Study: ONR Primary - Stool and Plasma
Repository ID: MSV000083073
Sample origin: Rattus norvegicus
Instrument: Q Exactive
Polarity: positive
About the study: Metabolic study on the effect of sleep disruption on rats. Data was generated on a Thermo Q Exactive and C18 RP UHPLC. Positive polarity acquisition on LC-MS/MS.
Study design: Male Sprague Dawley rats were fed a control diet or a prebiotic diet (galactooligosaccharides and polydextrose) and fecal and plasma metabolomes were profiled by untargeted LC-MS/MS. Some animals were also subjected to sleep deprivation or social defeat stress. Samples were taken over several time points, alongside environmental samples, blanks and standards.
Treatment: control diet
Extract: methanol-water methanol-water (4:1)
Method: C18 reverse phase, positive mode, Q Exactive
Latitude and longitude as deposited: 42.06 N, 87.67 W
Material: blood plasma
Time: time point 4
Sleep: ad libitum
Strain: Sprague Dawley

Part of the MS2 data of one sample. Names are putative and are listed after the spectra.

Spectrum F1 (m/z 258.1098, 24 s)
++++ [60-100%] | 104.1074 [C5H14NO+], 140.0683
++ [5-25%] | 86.0971 [C5H12N+], 125.0000 [C2H6O4P+], 126.0663, 127.0501, 141.0721, 154.9693, 184.0730 [C5H15NO4P+ (loss of C3H6O2)], 212.1285, 258.1099 [precursor]
Spectrum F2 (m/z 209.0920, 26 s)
++++ [60-100%] | 118.0655 [C8H8N+ (loss of C2H5NO3)], 146.0601 [C9H8NO+ (loss of CH5NO2)]
+++ [25-60%] | 152.0704 [C8H10NO2+ (loss of C2H3NO)], 163.0865 [C9H11N2O+ (loss of CH2O2)], 164.0705 [C9H10NO2+ (loss of CH3NO)], 209.0921 [precursor]
++ [5-25%] | 110.0604 [C6H8NO+ (loss of C4H5NO2)], 122.0601 [C7H8NO+ (loss of C3H5NO2)], 135.1173, 148.0760 [C9H10NO+ (loss of CH3NO2)], 149.0598 [C9H9O2+ (loss of CH4N2O)], 150.0546 [C8H8NO2+ (loss of C2H5NO)], 191.0791, 192.0665 [C10H10NO3+ (loss of NH3)], 193.8946
Spectrum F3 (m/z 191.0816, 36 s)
++++ [60-100%] | 173.0709 [C10H9N2O+ (loss of H2O)], 191.0817 [precursor]
+++ [25-60%] | 146.0601 [C9H8NO+ (loss of CH3NO)]
++ [5-25%] | 94.0655 [C6H8N+ (loss of C4H3NO2)], 104.0499 [C7H6N+ (loss of C3H5NO2)], 132.0447 [C8H6NO+ (loss of C2H5NO)], 150.0550 [C8H8NO2+ (loss of C2H3N)], 167.9774, 172.9422, 174.0553 [C10H8NO2+ (loss of NH3)], 174.0741
+ [0-5%] | 99.0084, 139.9832, 141.9696, 164.0707 [C9H10NO2+ (loss of HCN)]
Spectrum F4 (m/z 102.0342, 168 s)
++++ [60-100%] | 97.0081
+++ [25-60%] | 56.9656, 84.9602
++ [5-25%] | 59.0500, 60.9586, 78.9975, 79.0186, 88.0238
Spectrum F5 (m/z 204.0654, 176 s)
++++ [60-100%] | 148.0756 [C9H10NO+ (loss of C2O2)]
+++ [25-60%] | 130.0654 [C9H8N+ (loss of C2H2O3)], 158.0600 [C10H8NO+ (loss of CH2O2)]
++ [5-25%] | 176.0710 [C10H10NO2+ (loss of CO)], 204.0645 [precursor]
+ [0-5%] | 84.9602, 113.9644, 149.0793
Spectrum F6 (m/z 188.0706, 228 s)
++++ [60-100%] | 146.0601 [C9H8NO+ (loss of C2H2O)]
+++ [25-60%] | 174.0550 [C10H8NO2+ (loss of CH2)], 188.0708 [precursor]
++ [5-25%] | 147.0632
Spectrum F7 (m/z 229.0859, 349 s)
++++ [60-100%] | 151.0393 [C8H7O3+ (loss of C6H6)], 229.0859 [precursor]
+++ [25-60%] | 105.0339 [C7H5O+]
++ [5-25%] | 51.0039, 103.0644, 224.9393
Spectrum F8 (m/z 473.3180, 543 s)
++++ [60-100%] | 361.1928 [C21H30O3P+]
+++ [25-60%] | 305.1296, 417.2568 [C25H38O3P+ (loss of C4H8)]
++ [5-25%] | 57.0707 [C4H9+], 249.0671 [C13H14O3P+], 362.1960
+ [0-5%] | 245.3105, 276.1945, 473.3213 [precursor]

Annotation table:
F1 (258.1098): The ion is C8H21NO6P+.
F2 (209.0920): Likely formula C10H12N2O3 ([M+H]+, ion C10H13N2O3+).
Structure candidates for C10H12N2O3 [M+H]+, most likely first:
  Kynurenine, Nc1ccccc1C(=O)CC(N)C(=O)O (0.23)
  Formyl-5-hydroxykynurenamine, NCCC(=O)c1cc(O)ccc1NC=O (0.06)
  none of these (0.71)
F3 (191.0816): The ion is C10H11N2O2+.
Structure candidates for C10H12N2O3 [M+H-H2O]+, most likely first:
  Kynurenine, Nc1ccccc1C(=O)CC(N)C(=O)O (0.17)
  none of these (0.83)
F4 (102.0342): Unassigned.
F5 (204.0654): Likely formula C11H9NO3 ([M+H]+, ion C11H10NO3+).
Structure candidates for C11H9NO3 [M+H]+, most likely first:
  Indole-3-pyrubate, O=C(O)C(=O)Cc1c[nH]c2ccccc12 (0.18)
  none of these (0.82)
F6 (188.0706): The ion is C11H10NO2+. (p = 1.00)
F7 (229.0859): Likely formula C14H12O3 ([M+H]+, ion C14H13O3+).
Structure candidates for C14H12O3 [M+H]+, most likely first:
  oxybenzone, COc1ccc(C(=O)c2ccccc2)c(O)c1 (0.38)
  (2-hydroxy-5-methoxyphenyl)-phenylmethanone, COc1ccc(O)c(C(=O)c2ccccc2)c1 (0.08)
  (4-hydroxy-3-methoxyphenyl)-phenylmethanone, COc1cc(C(=O)c2ccccc2)ccc1O (0.03)
  none of these (0.51)
F8 (473.3180): Likely formula C29H45O3P ([M+H]+, ion C29H46O3P+).
Structure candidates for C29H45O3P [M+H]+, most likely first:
  CC(C)(C)c1ccc(OP(C)(=O)Oc2ccc(C(C)(C)C)cc2C(C)(C)C)c(C(C)(C)C)c1 (0.25)
  bis(2,4-ditert-butylphenyl) methyl phosphite, COP(Oc1ccc(C(C)(C)C)cc1C(C)(C)C)Oc1ccc(C(C)(C)C)cc1C(C)(C)C (0.14)
  Cc1cc(C(C)(C)C)c(OP(O)Oc2ccc(C(C)(C)C)cc2C(C)(C)C)c(C(C)(C)C)c1 (0.11)
  none of these (0.50)
